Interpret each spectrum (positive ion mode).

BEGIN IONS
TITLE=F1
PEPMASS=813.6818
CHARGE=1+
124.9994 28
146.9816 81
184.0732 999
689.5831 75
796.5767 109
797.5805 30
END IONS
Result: [M+H]+ of SM 42:2;O2, C47H93N2O6P. Retention 22.8 min.
Peaks:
  689.5831 = C40H82O6P+ (loss of C7H12N2)
  184.0732 = C5H15NO4P+

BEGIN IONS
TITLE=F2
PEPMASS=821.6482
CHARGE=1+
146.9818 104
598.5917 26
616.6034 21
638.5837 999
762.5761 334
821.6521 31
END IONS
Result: Ion C46H91N2NaO6P+, likely [M+Na]+ of C46H91N2O6P; structure open. Likely class: Sphingolipids. Retention 22.8 min.
Peaks:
  821.6521 = C46H91N2NaO6P+ (precursor)
  762.5761 = C43H82NNaO6P+ (loss of C3H9N)
  638.5837 = C41H77NNaO2+ (loss of C5H14NO4P)
  146.9818 = C2H5NaO4P+

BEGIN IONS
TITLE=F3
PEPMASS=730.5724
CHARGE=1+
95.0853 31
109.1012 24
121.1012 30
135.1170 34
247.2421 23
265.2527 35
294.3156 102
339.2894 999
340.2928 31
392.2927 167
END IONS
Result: The ion is C41H81NO7P+. Retention 22.8 min.
Peaks:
  392.2927 = C20H43NO4P+
  339.2894 = C21H39O3+
  294.3156 = C20H40N+

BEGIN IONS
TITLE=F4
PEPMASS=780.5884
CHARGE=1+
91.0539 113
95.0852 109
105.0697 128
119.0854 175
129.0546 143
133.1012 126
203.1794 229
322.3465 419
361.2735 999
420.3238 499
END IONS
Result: The ion is C45H83NO7P+. Likely class: Glycerophospholipids. Retention 22.9 min.
Peaks:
  420.3238 = C22H47NO4P+
  361.2735 = C23H37O3+
  322.3465 = C22H44N+
  203.1794 = C15H23+
  133.1012 = C10H13+
  129.0546 = C6H9O3+
  119.0854 = C9H11+
  105.0697 = C8H9+
  95.0852 = C7H11+
  91.0539 = C7H7+

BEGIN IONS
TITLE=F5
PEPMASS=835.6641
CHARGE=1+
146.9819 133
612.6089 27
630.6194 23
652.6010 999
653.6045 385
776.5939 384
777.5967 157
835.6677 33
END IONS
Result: Ion C47H93N2NaO6P+, likely [M+Na]+ of C47H93N2O6P; structure open. Retention 23.0 min.
Peaks:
  835.6677 = C47H93N2NaO6P+ (precursor)
  776.5939 = C44H84NNaO6P+ (loss of C3H9N)
  146.9819 = C2H5NaO4P+

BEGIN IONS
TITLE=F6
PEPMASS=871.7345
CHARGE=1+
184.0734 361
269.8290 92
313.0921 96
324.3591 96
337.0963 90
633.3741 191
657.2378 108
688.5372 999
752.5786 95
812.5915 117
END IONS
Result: Unknown. Retention 23.0 min.

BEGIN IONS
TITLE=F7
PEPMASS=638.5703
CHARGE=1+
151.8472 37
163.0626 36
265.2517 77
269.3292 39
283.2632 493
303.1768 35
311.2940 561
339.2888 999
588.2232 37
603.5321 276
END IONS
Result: DG 18:1_18:1, C39H72O5, [M+NH4]+; diacylglycerol by its class-specific fragments. Double-bond positions are not determined. Retention 23.2 min.
Peaks:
  603.5321 = C39H71O4+ (loss of H2O + NH3)
  339.2888 = C21H39O3+
  311.2940 = C20H39O2+
  283.2632 = C18H35O2+
  265.2517 = C18H33O+

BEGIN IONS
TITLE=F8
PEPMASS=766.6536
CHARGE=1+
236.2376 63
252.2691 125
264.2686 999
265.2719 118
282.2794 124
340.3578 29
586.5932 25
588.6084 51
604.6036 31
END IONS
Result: Ion C46H88NO7+, likely [M+H-H2O]+ of C46H89NO8; structure open. Likely class: Sphingolipids. Retention 23.4 min.
Peaks:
  588.6084 = C40H78NO+ (loss of C6H10O6)
  282.2794 = C18H36NO+
  264.2686 = C18H34N+
  252.2691 = C17H34N+
  236.2376 = C16H30N+

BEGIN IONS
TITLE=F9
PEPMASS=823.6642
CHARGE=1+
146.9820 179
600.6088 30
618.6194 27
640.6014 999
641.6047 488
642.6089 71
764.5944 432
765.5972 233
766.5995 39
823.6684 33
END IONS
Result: Ion C46H93N2NaO6P+, likely [M+Na]+ of C46H93N2O6P; structure open. Likely class: Sphingolipids. Retention 23.5 min.
Peaks:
  823.6684 = C46H93N2NaO6P+ (precursor)
  764.5944 = C43H84NNaO6P+ (loss of C3H9N)
  146.9820 = C2H5NaO4P+

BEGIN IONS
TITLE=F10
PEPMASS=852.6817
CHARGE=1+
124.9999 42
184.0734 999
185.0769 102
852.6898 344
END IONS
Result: Lipid: PC O-42:4 (C50H94NO7P, [M+H]+). Sum composition; the individual chains are not resolved. Retention 23.7 min.
Peaks:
  852.6898 = C50H95NO7P+ (precursor)
  184.0734 = C5H15NO4P+
  124.9999 = C2H6O4P+

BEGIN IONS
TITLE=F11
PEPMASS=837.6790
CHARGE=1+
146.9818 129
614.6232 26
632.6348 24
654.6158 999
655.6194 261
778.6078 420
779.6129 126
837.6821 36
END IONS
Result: Ion C47H95N2NaO6P+, likely [M+Na]+ of C47H95N2O6P; structure open. Likely class: Sphingolipids. Retention 24.2 min.
Peaks:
  837.6821 = C47H95N2NaO6P+ (precursor)
  778.6078 = C44H86NNaO6P+ (loss of C3H9N)
  146.9818 = C2H5NaO4P+

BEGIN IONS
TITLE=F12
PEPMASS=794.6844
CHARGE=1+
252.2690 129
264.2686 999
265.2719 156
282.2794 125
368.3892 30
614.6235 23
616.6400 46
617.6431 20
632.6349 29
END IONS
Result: Ion C48H92NO7+, likely [M+H-H2O]+ of C48H93NO8; structure open. Likely class: Sphingolipids. Retention 24.3 min.
Peaks:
  616.6400 = C42H82NO+ (loss of C6H10O6)
  282.2794 = C18H36NO+
  264.2686 = C18H34N+
  252.2690 = C17H34N+

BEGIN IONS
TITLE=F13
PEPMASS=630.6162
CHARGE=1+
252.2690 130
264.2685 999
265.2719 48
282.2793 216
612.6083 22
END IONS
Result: Cer 18:1;O2/24:1, C42H81NO3, [M+H-H2O]+; ceramide by its class-specific fragments. Retention 24.3 min.
Peaks:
  282.2793 = C18H36NO+
  264.2685 = C18H34N+
  252.2690 = C17H34N+

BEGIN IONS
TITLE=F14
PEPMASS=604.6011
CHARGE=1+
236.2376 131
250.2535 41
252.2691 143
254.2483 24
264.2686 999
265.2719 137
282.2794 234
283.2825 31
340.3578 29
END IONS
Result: ceramide; Cer 18:1;O2/22:0; C40H79NO3; [M+H-H2O]+. Double-bond positions are not determined. Retention 24.3 min.
Peaks:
  282.2794 = C18H36NO+
  264.2686 = C18H34N+
  252.2691 = C17H34N+
  250.2535 = C17H32N+
  236.2376 = C16H30N+

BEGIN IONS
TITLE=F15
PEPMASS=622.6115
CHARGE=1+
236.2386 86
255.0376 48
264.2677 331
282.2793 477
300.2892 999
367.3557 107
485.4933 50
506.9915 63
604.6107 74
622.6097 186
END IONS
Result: Head-group and chain ions give ceramide: Cer 18:1;O2/22:0, C40H79NO3, [M+H]+. Retention 24.3 min.
Peaks:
  622.6097 = C40H80NO3+ (precursor)
  485.4933 = C31H65O3+ (loss of C9H15N)
  367.3557 = C24H47O2+
  300.2892 = C18H38NO2+
  282.2793 = C18H36NO+
  264.2677 = C18H34N+

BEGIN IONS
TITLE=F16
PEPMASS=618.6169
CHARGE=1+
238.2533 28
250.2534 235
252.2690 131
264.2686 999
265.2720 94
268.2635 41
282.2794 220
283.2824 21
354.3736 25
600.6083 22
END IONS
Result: The ion is C41H80NO2+. Likely class: Sphingolipids. Retention 24.8 min.
Peaks:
  282.2794 = C18H36NO+
  268.2635 = C17H34NO+
  264.2686 = C18H34N+
  252.2690 = C17H34N+
  250.2534 = C17H32N+

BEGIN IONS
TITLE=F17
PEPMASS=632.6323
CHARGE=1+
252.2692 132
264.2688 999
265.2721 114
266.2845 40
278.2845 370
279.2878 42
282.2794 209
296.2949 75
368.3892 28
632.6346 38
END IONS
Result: [M+H-H2O]+ of Cer 42:1;O2, C42H83NO3 (rule-based lipid annotation). Retention 25.0 min.
Peaks:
  632.6346 = C42H82NO2+ (precursor)
  296.2949 = C19H38NO+
  282.2794 = C18H36NO+
  278.2845 = C19H36N+
  264.2688 = C18H34N+
  252.2692 = C17H34N+

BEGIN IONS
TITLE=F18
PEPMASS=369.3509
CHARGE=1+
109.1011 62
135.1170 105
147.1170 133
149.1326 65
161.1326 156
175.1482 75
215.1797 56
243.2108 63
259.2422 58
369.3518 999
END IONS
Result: The ion is C27H45+. Likely class: Steroids and steroid derivatives. Retention 25.1 min.
Peaks:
  369.3518 = C27H45+ (precursor)
  259.2422 = C19H31+ (loss of C8H14)
  243.2108 = C18H27+ (loss of C9H18)
  215.1797 = C16H23+ (loss of C11H22)
  175.1482 = C13H19+ (loss of C14H26)
  161.1326 = C12H17+
  149.1326 = C11H17+
  147.1170 = C11H15+
  135.1170 = C10H15+
  109.1011 = C8H13+

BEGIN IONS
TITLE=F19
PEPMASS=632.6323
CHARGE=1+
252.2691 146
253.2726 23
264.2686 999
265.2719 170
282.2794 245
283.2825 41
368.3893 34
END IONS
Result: Level 3: Cer 18:1;O2/24:0 | C42H83NO3 | [M+H-H2O]+. Double-bond positions are not determined. Retention 25.1 min.
Peaks:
  282.2794 = C18H36NO+
  264.2686 = C18H34N+
  252.2691 = C17H34N+

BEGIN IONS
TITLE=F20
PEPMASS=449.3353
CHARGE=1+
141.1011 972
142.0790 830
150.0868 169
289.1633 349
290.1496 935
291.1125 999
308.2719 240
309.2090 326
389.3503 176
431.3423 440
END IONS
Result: No confident match or formula. Retention 25.2 min.

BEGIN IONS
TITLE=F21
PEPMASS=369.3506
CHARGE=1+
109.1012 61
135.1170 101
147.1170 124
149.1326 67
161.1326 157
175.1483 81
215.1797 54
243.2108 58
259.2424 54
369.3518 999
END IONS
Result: The ion is C27H45+. Likely class: Steroids and steroid derivatives. Retention 25.2 min.
Peaks:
  369.3518 = C27H45+ (precursor)
  259.2424 = C19H31+ (loss of C8H14)
  243.2108 = C18H27+ (loss of C9H18)
  215.1797 = C16H23+ (loss of C11H22)
  175.1483 = C13H19+ (loss of C14H26)
  161.1326 = C12H17+
  149.1326 = C11H17+
  147.1170 = C11H15+
  135.1170 = C10H15+
  109.1012 = C8H13+

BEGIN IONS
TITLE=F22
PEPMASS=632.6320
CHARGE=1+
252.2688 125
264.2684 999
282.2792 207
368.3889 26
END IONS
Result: Level 3: Cer 18:1;O2/24:0 | C42H83NO3 | [M+H-H2O]+. Double-bond positions are not determined. Retention 25.3 min.
Peaks:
  282.2792 = C18H36NO+
  264.2684 = C18H34N+
  252.2688 = C17H34N+

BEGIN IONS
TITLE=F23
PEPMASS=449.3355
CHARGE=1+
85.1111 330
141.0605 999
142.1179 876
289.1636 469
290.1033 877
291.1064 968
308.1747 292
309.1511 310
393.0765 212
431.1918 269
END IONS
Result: Not annotated. Retention 25.4 min.

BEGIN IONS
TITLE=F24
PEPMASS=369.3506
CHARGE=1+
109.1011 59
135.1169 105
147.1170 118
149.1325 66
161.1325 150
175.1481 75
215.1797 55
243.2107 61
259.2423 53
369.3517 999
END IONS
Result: The ion is C27H45+. Likely class: Steroids and steroid derivatives. Retention 25.6 min.
Peaks:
  369.3517 = C27H45+ (precursor)
  259.2423 = C19H31+ (loss of C8H14)
  243.2107 = C18H27+ (loss of C9H18)
  215.1797 = C16H23+ (loss of C11H22)
  175.1481 = C13H19+ (loss of C14H26)
  161.1325 = C12H17+
  149.1325 = C11H17+
  147.1170 = C11H15+
  135.1169 = C10H15+
  109.1011 = C8H13+

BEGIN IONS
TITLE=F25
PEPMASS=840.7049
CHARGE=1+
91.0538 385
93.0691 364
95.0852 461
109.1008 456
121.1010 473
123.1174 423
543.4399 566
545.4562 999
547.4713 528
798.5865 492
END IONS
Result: [M+NH4]+ of TG 50:6, C53H90O6 (rule-based lipid annotation). Sum composition; the individual chains are not resolved. Retention 25.7 min.
Peaks:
  547.4713 = C35H63O4+
  545.4562 = C35H61O4+
  543.4399 = C35H59O4+
  123.1174 = C9H15+
  121.1010 = C9H13+
  109.1008 = C8H13+
  95.0852 = C7H11+
  93.0691 = C7H9+
  91.0538 = C7H7+

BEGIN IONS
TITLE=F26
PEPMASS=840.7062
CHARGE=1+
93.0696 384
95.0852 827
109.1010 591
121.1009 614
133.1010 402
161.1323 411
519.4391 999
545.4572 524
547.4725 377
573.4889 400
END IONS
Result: Level 3: TG 50:6 | C53H90O6 | [M+NH4]+. Sum composition; the individual chains are not resolved. Retention 25.8 min.
Peaks:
  573.4889 = C37H65O4+
  547.4725 = C35H63O4+
  545.4572 = C35H61O4+
  519.4391 = C33H59O4+
  161.1323 = C12H17+
  133.1010 = C10H13+
  121.1009 = C9H13+
  109.1010 = C8H13+
  95.0852 = C7H11+
  93.0696 = C7H9+

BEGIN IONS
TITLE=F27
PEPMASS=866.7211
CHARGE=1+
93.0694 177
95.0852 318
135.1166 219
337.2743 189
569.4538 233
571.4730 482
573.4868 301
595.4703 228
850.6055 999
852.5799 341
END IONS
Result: triacylglycerol; TG 52:7; C55H92O6; [M+NH4]+. Sum composition; the individual chains are not resolved. Retention 25.9 min.
Peaks:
  595.4703 = C39H63O4+
  573.4868 = C37H65O4+
  571.4730 = C37H63O4+
  569.4538 = C37H61O4+
  337.2743 = C21H37O3+
  135.1166 = C10H15+
  95.0852 = C7H11+
  93.0694 = C7H9+

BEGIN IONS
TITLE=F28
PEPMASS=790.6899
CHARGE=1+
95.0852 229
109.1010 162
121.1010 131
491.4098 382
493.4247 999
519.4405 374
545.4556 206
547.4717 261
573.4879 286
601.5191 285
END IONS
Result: Level 3: TG 46:3 | C49H88O6 | [M+NH4]+. Retention 25.9 min.
Peaks:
  601.5191 = C39H69O4+ (loss of C10H23NO2)
  573.4879 = C37H65O4+
  547.4717 = C35H63O4+
  545.4556 = C35H61O4+
  519.4405 = C33H59O4+
  493.4247 = C31H57O4+
  491.4098 = C31H55O4+
  121.1010 = C9H13+
  109.1010 = C8H13+
  95.0852 = C7H11+

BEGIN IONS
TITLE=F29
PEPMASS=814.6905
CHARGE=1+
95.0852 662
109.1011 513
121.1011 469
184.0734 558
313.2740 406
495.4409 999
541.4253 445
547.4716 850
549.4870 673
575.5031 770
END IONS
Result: [M+NH4]+ of TG 48:5, C51H88O6 (rule-based lipid annotation). Only the total of carbons and double bonds is known. Retention 26.0 min.
Peaks:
  575.5031 = C37H67O4+
  549.4870 = C35H65O4+
  547.4716 = C35H63O4+
  541.4253 = C35H57O4+
  495.4409 = C31H59O4+
  313.2740 = C19H37O3+
  121.1011 = C9H13+
  109.1011 = C8H13+
  95.0852 = C7H11+

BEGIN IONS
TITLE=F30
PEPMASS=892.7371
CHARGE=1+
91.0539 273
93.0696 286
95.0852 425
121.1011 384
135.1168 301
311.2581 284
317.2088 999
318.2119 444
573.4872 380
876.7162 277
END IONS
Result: Lipid: TG 54:8 (C57H94O6, [M+NH4]+). Retention 26.1 min.
Peaks:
  876.7162 = C57H96O6+•
  573.4872 = C37H65O4+
  311.2581 = C19H35O3+
  135.1168 = C10H15+
  121.1011 = C9H13+
  95.0852 = C7H11+
  93.0696 = C7H9+
  91.0539 = C7H7+

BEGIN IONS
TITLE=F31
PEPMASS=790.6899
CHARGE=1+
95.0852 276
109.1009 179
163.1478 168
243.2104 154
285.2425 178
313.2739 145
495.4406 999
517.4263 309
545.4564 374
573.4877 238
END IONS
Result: Level 3: TG 46:3 | C49H88O6 | [M+NH4]+. Retention 26.1 min.
Peaks:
  573.4877 = C37H65O4+
  545.4564 = C35H61O4+
  517.4263 = C33H57O4+
  495.4406 = C31H59O4+
  313.2739 = C19H37O3+
  285.2425 = C17H33O3+
  243.2104 = C18H27+
  163.1478 = C12H19+
  109.1009 = C8H13+
  95.0852 = C7H11+

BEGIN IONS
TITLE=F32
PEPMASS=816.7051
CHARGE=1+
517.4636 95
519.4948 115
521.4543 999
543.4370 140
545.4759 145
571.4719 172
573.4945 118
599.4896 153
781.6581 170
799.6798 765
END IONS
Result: Ion C51H94NO6+, likely [M+NH4]+ of C51H90O6; structure open. Likely class: Glycerolipids. Retention 26.2 min.
Peaks:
  799.6798 = C51H91O6+ (loss of NH3)
  599.4896 = C38H65NO4+•
  571.4719 = C37H63O4+
  545.4759 = C32H65O6+
  521.4543 = C33H61O4+

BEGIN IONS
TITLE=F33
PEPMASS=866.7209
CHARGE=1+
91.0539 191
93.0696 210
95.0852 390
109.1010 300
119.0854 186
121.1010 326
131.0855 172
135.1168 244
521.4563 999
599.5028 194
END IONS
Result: Level 3: TG 52:7 | C55H92O6 | [M+NH4]+. Only the total of carbons and double bonds is known. Retention 26.2 min.
Peaks:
  599.5028 = C39H67O4+
  521.4563 = C33H61O4+
  135.1168 = C10H15+
  131.0855 = C10H11+
  121.1010 = C9H13+
  119.0854 = C9H11+
  109.1010 = C8H13+
  95.0852 = C7H11+
  93.0696 = C7H9+
  91.0539 = C7H7+

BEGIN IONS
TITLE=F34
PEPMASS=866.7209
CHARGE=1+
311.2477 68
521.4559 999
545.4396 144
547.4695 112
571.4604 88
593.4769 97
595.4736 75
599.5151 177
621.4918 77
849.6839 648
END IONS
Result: Ion C55H96NO6+, likely [M+NH4]+ of C55H92O6; structure open. Retention 26.2 min.
Peaks:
  595.4736 = C39H63O4+
  593.4769 = C36H65O6+
  547.4695 = C35H63O4+
  521.4559 = C33H61O4+

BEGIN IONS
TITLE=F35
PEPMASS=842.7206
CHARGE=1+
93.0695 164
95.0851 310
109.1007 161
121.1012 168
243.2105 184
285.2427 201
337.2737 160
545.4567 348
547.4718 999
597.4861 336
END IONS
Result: triacylglycerol; TG 50:5; C53H92O6; [M+NH4]+. Only the total of carbons and double bonds is known. Retention 26.3 min.
Peaks:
  597.4861 = C39H65O4+
  547.4718 = C35H63O4+
  545.4567 = C35H61O4+
  337.2737 = C21H37O3+
  285.2427 = C17H33O3+
  243.2105 = C18H27+
  121.1012 = C9H13+
  109.1007 = C8H13+
  95.0851 = C7H11+
  93.0695 = C7H9+

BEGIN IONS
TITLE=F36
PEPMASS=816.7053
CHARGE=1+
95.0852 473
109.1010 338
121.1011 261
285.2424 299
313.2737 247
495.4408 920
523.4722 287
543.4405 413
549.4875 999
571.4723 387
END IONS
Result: [M+NH4]+ of TG 48:4, C51H90O6 (rule-based lipid annotation). Only the total of carbons and double bonds is known. Retention 26.4 min.
Peaks:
  571.4723 = C37H63O4+
  549.4875 = C35H65O4+
  543.4405 = C35H59O4+
  523.4722 = C33H63O4+
  495.4408 = C31H59O4+
  313.2737 = C19H37O3+
  285.2424 = C17H33O3+
  121.1011 = C9H13+
  109.1010 = C8H13+
  95.0852 = C7H11+

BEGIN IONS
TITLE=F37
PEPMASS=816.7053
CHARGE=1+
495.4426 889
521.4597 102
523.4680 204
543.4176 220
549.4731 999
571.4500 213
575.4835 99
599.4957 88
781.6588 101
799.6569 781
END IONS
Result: The ion is C51H94NO6+. Retention 26.4 min.
Peaks:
  549.4731 = C34H63NO4+•

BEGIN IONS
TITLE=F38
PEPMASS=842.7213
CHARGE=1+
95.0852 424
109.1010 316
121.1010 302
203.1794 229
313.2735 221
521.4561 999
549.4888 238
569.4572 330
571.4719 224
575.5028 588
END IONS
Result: Lipid: TG 50:5 (C53H92O6, [M+NH4]+). Retention 26.4 min.
Peaks:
  575.5028 = C37H67O4+
  571.4719 = C37H63O4+
  569.4572 = C37H61O4+
  549.4888 = C35H65O4+
  521.4561 = C33H61O4+
  313.2735 = C19H37O3+
  203.1794 = C15H23+
  121.1010 = C9H13+
  109.1010 = C8H13+
  95.0852 = C7H11+

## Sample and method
Organism or sample type: Homo sapiens
Preparation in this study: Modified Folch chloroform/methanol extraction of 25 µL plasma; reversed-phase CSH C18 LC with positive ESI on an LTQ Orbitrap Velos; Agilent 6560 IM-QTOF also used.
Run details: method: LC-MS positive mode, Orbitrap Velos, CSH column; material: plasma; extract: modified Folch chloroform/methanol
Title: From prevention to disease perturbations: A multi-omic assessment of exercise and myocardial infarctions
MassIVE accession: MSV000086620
